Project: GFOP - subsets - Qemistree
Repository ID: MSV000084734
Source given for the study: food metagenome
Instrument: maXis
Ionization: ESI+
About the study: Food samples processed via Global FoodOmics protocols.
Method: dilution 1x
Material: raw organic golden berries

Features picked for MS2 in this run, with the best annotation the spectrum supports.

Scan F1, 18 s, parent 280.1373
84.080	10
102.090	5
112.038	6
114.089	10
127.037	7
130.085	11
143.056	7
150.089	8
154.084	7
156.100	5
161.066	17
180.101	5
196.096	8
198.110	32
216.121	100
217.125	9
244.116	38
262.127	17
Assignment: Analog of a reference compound (CC(C)(C)C(N)C(=O)OCC(=O)C(O)C(O)C(O)CO); mass difference -14.0157, -CH2. So [M+H]+ of C11H21NO7. The formula is firmer than the structure.
Assigned peaks: 84.080: C5H10N+; 102.090: C5H12NO+; 114.089: C6H12NO+; 130.085: C6H12NO2+; 150.089: C9H12NO+; 154.084: C8H12NO2+; 156.100: C8H14NO2+; 196.096: C10H14NO3+ (loss of CH8O4); 198.110: C10H16NO3+ (loss of CH6O4); 216.121: C10H18NO4+ (loss of CH2O2 + H2O); 244.116: C11H18NO5+ (loss of 2 H2O); 262.127: C11H20NO6+ (loss of H2O)

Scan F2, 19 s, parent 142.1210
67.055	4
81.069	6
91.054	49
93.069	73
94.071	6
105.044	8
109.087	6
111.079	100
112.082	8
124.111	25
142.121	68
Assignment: Likely formula C8H15NO ([M+H]+, ion C8H16NO+).
Assigned peaks: 67.055: C5H7+ (loss of C3H9NO); 81.069: C6H9+ (loss of C2H7NO); 93.069: C7H9+ (loss of CH7NO); 111.079: C7H11O+ (loss of CH5N); 124.111: C8H14N+ (loss of H2O); 142.121: precursor

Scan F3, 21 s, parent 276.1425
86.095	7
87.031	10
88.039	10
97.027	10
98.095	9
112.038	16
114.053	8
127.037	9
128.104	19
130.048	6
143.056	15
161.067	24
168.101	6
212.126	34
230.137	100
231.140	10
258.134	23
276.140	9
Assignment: The ion is C12H22NO6+. Likely class: Carboxylic acids and derivatives.
Assigned peaks: 86.095: C5H12N+; 88.039: C3H6NO2+; 97.027: C5H5O2+; 98.095: C6H12N+; 112.038: C5H6NO2+; 114.053: C5H8NO2+; 127.037: C6H7O3+; 128.104: C7H14NO+; 130.048: C5H8NO3+; 168.101: C9H14NO2+; 212.126: C11H18NO3+ (loss of CH2O2 + H2O); 230.137: C11H20NO4+ (loss of CH2O2); 258.134: C12H20NO5+ (loss of H2O); 276.140: precursor

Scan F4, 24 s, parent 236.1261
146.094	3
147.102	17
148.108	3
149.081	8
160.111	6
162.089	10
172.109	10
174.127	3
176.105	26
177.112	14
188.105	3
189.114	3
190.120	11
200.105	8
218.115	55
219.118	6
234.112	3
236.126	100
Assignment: Likely formula C13H17NO3 ([M+H]+, ion C13H18NO3+).
Assigned peaks: 146.094: C10H12N+ (loss of C3H6O3); 147.102: C7H15O3+ (loss of C6H3N); 160.111: C11H14N+ (loss of C2H4O3); 162.089: C10H12NO+ (loss of C3H6O2); 172.109: C12H14N+ (loss of CH2O2 + H2O); 174.127: C12H16N+ (loss of CH2O3); 176.105: C11H14NO+ (loss of C2H4O2); 188.105: C12H14NO+ (loss of CH4O2); 190.120: C12H16NO+ (loss of CH2O2); 200.105: C13H14NO+ (loss of 2 H2O); 218.115: C13H16NO2+ (loss of H2O); 236.126: precursor

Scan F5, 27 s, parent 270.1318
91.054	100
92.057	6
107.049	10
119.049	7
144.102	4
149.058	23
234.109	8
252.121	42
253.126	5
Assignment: The ion is C13H20NO5+.
Assigned peaks: 91.054: C7H7+; 107.049: C7H7O+; 119.049: C8H7O+; 144.102: C7H14NO2+; 149.058: C9H9O2+; 234.109: C13H16NO3+ (loss of 2 H2O); 252.121: C13H18NO4+ (loss of H2O)

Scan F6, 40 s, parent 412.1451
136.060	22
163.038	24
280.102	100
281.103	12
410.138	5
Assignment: Likely formula C16H21N5O8 ([M+H]+, ion C16H22N5O8+). Likely class: Purine nucleosides.
Chance of each structure for C16H21N5O8 [M+H]+: O=C(O)CCCC(Nc1ncnc2c1ncn2C1OC(CO)C(O)C1O)C(=O)O (in silico): 16%; CC1(C(=O)[O-])Nc2c3ncn(C4OC(CO)C(O)C4O)c3nc[n+]2C(C)(O)C1O: 8%; other: 76%
Assigned peaks: 163.038: C9H7O3+; 280.102: C11H14N5O4+

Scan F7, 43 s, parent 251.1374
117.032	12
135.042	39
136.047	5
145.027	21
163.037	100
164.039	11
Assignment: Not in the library, but it fragments like Feruloylputrescine (COc1cc(C=CC(=O)NCCCCN)ccc1O) offset by -14.0157 = -CH2. So [M+H]+ of C13H18N2O3. Probably one CH2 fewer (demethylated form or lower homolog); the site is not known. Treat the relationship as a lead only.
Assigned peaks: 117.032: C8H5O+; 135.042: C8H7O2+; 163.037: C9H7O3+ (loss of C4H12N2)

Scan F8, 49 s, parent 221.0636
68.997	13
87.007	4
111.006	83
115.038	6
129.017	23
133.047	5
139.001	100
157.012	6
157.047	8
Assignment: Likely formula C8H12O7 ([M+H]+, ion C8H13O7+). Likely class: Carboxylic acids and derivatives.
Chance of each structure for C8H12O7 [M+H]+: 2-(2-ethoxy-2-oxoethyl)-2-hydroxybutanedioic acid, CCOC(=O)CC(O)(CC(=O)O)C(=O)O: 40%; Citronensauredimethylester, COC(=O)CC(O)(CC(=O)OC)C(=O)O: 4%; 3-ethoxycarbonyl-3-hydroxypentanedioic acid, CCOC(=O)C(O)(CC(=O)O)CC(=O)O: 3%; other: 53%
Assigned peaks: 68.997: C3HO2+; 87.007: C3H3O3+; 111.006: C5H3O3+; 115.038: C5H7O3+; 129.017: C5H5O4+ (loss of C3H8O3); 133.047: C5H9O4+ (loss of C3H4O3); 157.012: C6H5O5+ (loss of C2H8O2); 157.047: C7H9O4+ (loss of CH2O2 + H2O)

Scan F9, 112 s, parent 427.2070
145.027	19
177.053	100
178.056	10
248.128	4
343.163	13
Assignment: Likely formula C20H30N2O8 ([M+H]+, ion C20H31N2O8+).
Chance of each structure for C20H30N2O8 [M+H]+: COc1cc(C=CC(=O)NCCCCNCC(=O)C(O)C(O)C(O)CO)ccc1O (in silico): 21%; other: 79%
Assigned peaks: 145.027: C9H5O2+; 177.053: C10H9O3+; 248.128: C14H18NO3+; 343.163: C19H23N2O4+ (loss of CH8O4)

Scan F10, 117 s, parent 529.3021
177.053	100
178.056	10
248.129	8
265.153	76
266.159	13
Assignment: The ion is C28H41N4O6+. Likely class: Cinnamic acids and derivatives.
Assigned peaks: 177.053: C10H9O3+; 265.153: C14H21N2O3+

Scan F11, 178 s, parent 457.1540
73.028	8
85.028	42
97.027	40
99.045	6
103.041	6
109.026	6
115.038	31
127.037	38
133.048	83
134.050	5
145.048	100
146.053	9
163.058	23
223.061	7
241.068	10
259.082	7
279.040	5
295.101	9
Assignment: The ion is C17H29O14+. Likely class: Organooxygen compounds.
Assigned peaks: 73.028: C3H5O2+; 85.028: C4H5O2+; 97.027: C5H5O2+; 99.045: C5H7O2+; 109.026: C6H5O2+; 115.038: C5H7O3+; 127.037: C6H7O3+; 133.048: C5H9O4+; 145.048: C6H9O4+; 163.058: C6H11O5+; 223.061: C11H11O5+; 241.068: C11H13O6+; 295.101: C11H19O9+

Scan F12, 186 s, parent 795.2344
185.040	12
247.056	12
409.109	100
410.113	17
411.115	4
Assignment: The ion is C34H44NaO20+.
Assigned peaks: 185.040: C6H10NaO5+

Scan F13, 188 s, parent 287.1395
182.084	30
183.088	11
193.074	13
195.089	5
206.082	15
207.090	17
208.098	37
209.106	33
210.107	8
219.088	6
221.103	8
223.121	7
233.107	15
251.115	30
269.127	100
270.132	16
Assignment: Likely formula C16H18N2O3 ([M+H]+, ion C16H19N2O3+). Likely class: Harmala alkaloids.
Chance of each structure for C16H18N2O3 [M+H]+: 5-(9H-pyrido[3,4-b]indol-1-yl)pentane-1,2,5-triol, OCC(O)CCC(O)c1nccc2c1[nH]c1ccccc12 (in silico): 7%; CC(C(O)CO)C(O)c1nccc2c1[nH]c1ccccc12 (in silico): 5%; OCC(O)C(O)CCc1nccc2c1[nH]c1ccccc12 (in silico): 3%; other: 85%
Assigned peaks: 193.074: C13H9N2+ (loss of C3H10O3); 195.089: C13H11N2+ (loss of C3H8O3); 207.090: C14H11N2+ (loss of C2H8O3); 209.106: C14H13N2+ (loss of C2H6O3); 219.088: C15H11N2+ (loss of CH8O3); 223.121: C15H15N2+ (loss of CH2O2 + H2O); 233.107: C16H13N2+ (loss of 3 H2O); 251.115: C16H15N2O+ (loss of 2 H2O); 269.127: C16H17N2O2+ (loss of H2O)

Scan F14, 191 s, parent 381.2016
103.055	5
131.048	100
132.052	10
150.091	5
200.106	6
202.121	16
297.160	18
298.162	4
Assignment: Likely formula C19H28N2O6 ([M+H]+, ion C19H29N2O6+).
Chance of each structure for C19H28N2O6 [M+H]+: O=C(C=Cc1ccccc1)NCCCCNCC(=O)C(O)C(O)C(O)CO (in silico): 19%; other: 81%
Assigned peaks: 103.055: C8H7+; 131.048: C9H7O+; 150.091: C9H12NO+; 200.106: C13H14NO+; 202.121: C13H16NO+; 297.160: C18H21N2O2+ (loss of CH8O4)

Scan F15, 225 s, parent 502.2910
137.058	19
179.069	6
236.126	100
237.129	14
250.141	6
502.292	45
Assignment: Likely formula C27H39N3O6 ([M+H]+, ion C27H40N3O6+). Likely class: Phenols.
Chance of each structure for C27H39N3O6 [M+H]+: COc1cc(CCC(=O)NCCCCNCCCNC(=O)CCc2ccc(O)c(OC)c2)ccc1O (in silico): 16%; COc1ccc(CCC(=O)NCCCCNCCCNC(=O)CCc2ccc(OC)c(O)c2)cc1O (in silico): 3%; other: 81%
Assigned peaks: 137.058: C8H9O2+; 179.069: C10H11O3+; 236.126: C13H18NO3+; 250.141: C14H20NO3+; 502.292: precursor

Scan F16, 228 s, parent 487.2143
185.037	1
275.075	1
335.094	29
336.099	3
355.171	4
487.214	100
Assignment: Likely formula C21H36O11 ([M+Na]+, ion C21H36NaO11+).
Assigned peaks: 275.075: C11H15O8+; 355.171: C16H28NaO7+; 487.214: precursor

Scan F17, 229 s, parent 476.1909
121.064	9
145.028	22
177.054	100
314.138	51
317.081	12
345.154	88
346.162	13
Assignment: Likely formula C24H29NO9 ([M+H]+, ion C24H30NO9+). Likely class: Organooxygen compounds.
Chance of each structure for C24H29NO9 [M+H]+: COc1cc(C=CC(=O)NCCc2ccc(O)cc2)ccc1OC1OC(CO)C(O)C(O)C1O: 47%; N-feruloyl tyramine-4-O-glucoside, COc1cc(C=CC(=O)NCCc2ccc(OC3OC(CO)C(O)C(O)C3O)cc2)ccc1O: 30%; other: 23%
Assigned peaks: 121.064: C8H9O+; 145.028: C9H5O2+; 177.054: C10H9O3+; 314.138: C18H20NO4+; 317.081: C13H17O9+; 346.162: C19H24NO5+

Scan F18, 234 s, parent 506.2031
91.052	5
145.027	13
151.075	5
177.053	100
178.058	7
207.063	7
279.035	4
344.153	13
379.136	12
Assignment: The ion is C25H32NO10+. Likely class: Organooxygen compounds.
Assigned peaks: 91.052: C7H7+; 145.027: C9H5O2+; 151.075: C9H11O2+; 177.053: C10H9O3+; 207.063: C11H11O4+; 379.136: C19H23O8+

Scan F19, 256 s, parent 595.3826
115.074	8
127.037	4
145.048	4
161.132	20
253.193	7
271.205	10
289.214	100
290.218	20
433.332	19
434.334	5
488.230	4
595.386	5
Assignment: Likely formula C33H54O9 ([M+H]+, ion C33H55O9+). Likely class: Steroids and steroid derivatives.
Assigned peaks: 115.074: C6H11O2+; 127.037: C6H7O3+; 145.048: C6H9O4+; 161.132: C12H17+; 253.193: C19H25+; 271.205: C19H27O+; 289.214: C19H29O2+; 433.332: C27H45O4+; 595.386: precursor

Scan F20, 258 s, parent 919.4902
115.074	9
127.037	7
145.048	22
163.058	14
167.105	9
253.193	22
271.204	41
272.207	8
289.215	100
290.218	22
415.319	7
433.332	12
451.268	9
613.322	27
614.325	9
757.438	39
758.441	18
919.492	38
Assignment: The ion is C45H75O19+. Likely class: Steroids and steroid derivatives.
Assigned peaks: 115.074: C6H11O2+; 127.037: C6H7O3+; 145.048: C6H9O4+; 163.058: C6H11O5+; 167.105: C10H15O2+; 253.193: C19H25+; 271.204: C19H27O+; 289.215: C19H29O2+; 415.319: C27H43O3+; 433.332: C27H45O4+; 451.268: C25H39O7+; 613.322: C31H49O12+; 919.492: precursor

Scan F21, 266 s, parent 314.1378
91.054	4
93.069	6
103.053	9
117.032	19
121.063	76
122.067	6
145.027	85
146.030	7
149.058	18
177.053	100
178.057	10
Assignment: Putatively feruloyltyramine (C18H19NO4, [M+H]+): Oc1ccc(CCNC(=O)C=Cc2ccc(O)c(OC)c2)cc1. Belongs to Benzenoids > Phenols.
Assigned peaks: 91.054: C7H7+ benzyl/tropylium; 93.069: C7H9+; 103.053: C8H7+; 117.032: C8H5O+; 121.063: C8H9O+; 145.027: C9H5O2+; 149.058: C9H9O2+; 177.053: C10H9O3+ feruloyl acylium

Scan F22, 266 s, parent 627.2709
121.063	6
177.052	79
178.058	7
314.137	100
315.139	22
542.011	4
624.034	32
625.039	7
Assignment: The ion is C36H39N2O8+.
Assigned peaks: 121.063: C8H9O+; 177.052: C10H9O3+; 314.137: C18H20NO4+

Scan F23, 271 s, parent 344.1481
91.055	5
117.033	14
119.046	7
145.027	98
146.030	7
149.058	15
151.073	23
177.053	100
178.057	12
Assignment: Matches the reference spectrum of n-feruloyl-3-methoxytyramine. Formula C19H21NO5, ion [M+H]+, structure O(C)c1cc(CCN=C(O)C=Cc2ccc(O)c(OC)c2)ccc1O. (Phenylpropanoids and polyketides > Cinnamic acids and derivatives).
Assigned peaks: 117.033: C8H5O+; 119.046: C8H7O+; 145.027: C9H5O2+; 149.058: C9H9O2+; 151.073: C9H11O2+; 177.053: C10H9O3+

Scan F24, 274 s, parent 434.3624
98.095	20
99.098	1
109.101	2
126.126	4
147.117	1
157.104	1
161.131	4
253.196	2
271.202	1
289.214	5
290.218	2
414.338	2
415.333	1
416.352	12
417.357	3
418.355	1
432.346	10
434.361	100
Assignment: Likely formula C27H47NO3 ([M+H]+, ion C27H48NO3+). Likely class: Steroids and steroid derivatives.
Chance of each structure for C27H47NO3 [M+H]+: CC1CCC(C(C)C2C(O)CC3C4C(O)CC5CC(O)CCC5(C)C4CCC32C)NC1: 12%; CC1CCC(C(C)C2C(O)CC3C4CCC5CC(O)CCC5(C)C4C(O)CC32C)NC1: 5%; CC1CCC(C(C)C2C(O)CC3C4CC(O)C5CC(O)CCC5(C)C4CCC32C)NC1 (in silico): 4%; other: 79%
Assigned peaks: 98.095: C6H12N+; 109.101: C8H13+; 126.126: C8H16N+; 147.117: C11H15+; 161.131: C12H17+; 289.214: C19H29O2+; 416.352: C27H46NO2+ (loss of H2O); 434.361: precursor

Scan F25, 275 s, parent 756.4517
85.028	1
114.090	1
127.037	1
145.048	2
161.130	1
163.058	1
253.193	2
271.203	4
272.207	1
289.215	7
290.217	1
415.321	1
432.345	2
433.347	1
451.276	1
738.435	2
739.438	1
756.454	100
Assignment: Likely formula C39H65NO13 ([M+H]+, ion C39H66NO13+). Likely class: Steroids and steroid derivatives.
Assigned peaks: 85.028: C4H5O2+; 114.090: C6H12NO+; 127.037: C6H7O3+; 145.048: C6H9O4+; 161.130: C12H17+; 163.058: C6H11O5+; 253.193: C19H25+; 271.203: C19H27O+; 289.215: C19H29O2+; 432.345: C27H46NO3+; 738.435: C39H64NO12+ (loss of H2O); 756.454: precursor

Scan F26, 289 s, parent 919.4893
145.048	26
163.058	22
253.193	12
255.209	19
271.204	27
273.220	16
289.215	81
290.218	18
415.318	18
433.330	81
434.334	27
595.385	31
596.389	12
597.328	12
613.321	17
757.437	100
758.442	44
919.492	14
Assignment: The ion is C45H75O19+. Likely class: Steroids and steroid derivatives.
Assigned peaks: 145.048: C6H9O4+; 163.058: C6H11O5+; 253.193: C19H25+; 255.209: C19H27+; 271.204: C19H27O+; 273.220: C19H29O+; 289.215: C19H29O2+; 415.318: C27H43O3+; 433.330: C27H45O4+; 595.385: C33H55O9+; 597.328: C31H49O11+; 613.321: C31H49O12+; 757.437: C39H65O14+; 919.492: precursor

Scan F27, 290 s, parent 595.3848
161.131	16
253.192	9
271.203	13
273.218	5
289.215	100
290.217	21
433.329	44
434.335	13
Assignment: Likely formula C33H54O9 ([M+H]+, ion C33H55O9+). Likely class: Steroids and steroid derivatives.
Assigned peaks: 161.131: C12H17+; 253.192: C19H25+; 271.203: C19H27O+; 273.218: C19H29O+; 289.215: C19H29O2+; 433.329: C27H45O4+

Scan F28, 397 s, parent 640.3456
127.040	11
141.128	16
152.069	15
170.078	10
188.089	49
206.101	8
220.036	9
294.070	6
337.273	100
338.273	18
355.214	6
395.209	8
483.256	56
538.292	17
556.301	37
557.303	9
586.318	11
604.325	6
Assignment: Likely formula C29H54NO12P ([M+H]+, ion C29H55NO12P+).
Chance of each structure for C29H54NO12P [M+H]+: CCCCCC=CCC=CCCCCCCCC(=O)OCC(O)COP(=O)(O)OCCNCC1(O)OCC(O)C(O)C1O: 44%; CCCCCC=CCC=CCCCCCCCC(=O)OC(CO)COP(=O)(O)OCCNCC1(O)OCC(O)C(O)C1O: 27%; Hexosyl LPE 18:2, CCCCCC=CCC=CCCCCCCCC(=O)OC(CO)COP(=O)(O)OCCNC1OC(CO)C(O)C(O)C1O: 6%; other: 23%
Assigned peaks: 141.128: C9H17O+; 152.069: C8H10NO2+; 170.078: C8H12NO3+; 188.089: C8H14NO4+; 206.101: C8H16NO5+; 337.273: C21H37O3+

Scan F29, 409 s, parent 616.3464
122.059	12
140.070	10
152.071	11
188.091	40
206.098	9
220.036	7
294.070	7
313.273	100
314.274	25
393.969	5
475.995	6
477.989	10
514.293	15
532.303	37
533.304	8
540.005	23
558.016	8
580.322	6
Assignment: Likely formula C27H54NO12P ([M+H]+, ion C27H55NO12P+). Likely class: Glycerophospholipids.
Chance of each structure for C27H54NO12P [M+H]+: CCCCCCCCCCCCCCCC(=O)OCC(O)COP(=O)(O)OCCNCC1(O)OCC(O)C(O)C1O: 41%; CCCCCCCCCCCCCCCC(=O)OC(CO)COP(=O)(O)OCCNCC1(O)OCC(O)C(O)C1O: 13%; other: 46%
Assigned peaks: 122.059: C7H8NO+; 140.070: C7H10NO2+; 188.091: C8H14NO4+; 206.098: C8H16NO5+; 313.273: C19H37O3+; 580.322: C27H51NO10P+ (loss of 2 H2O)
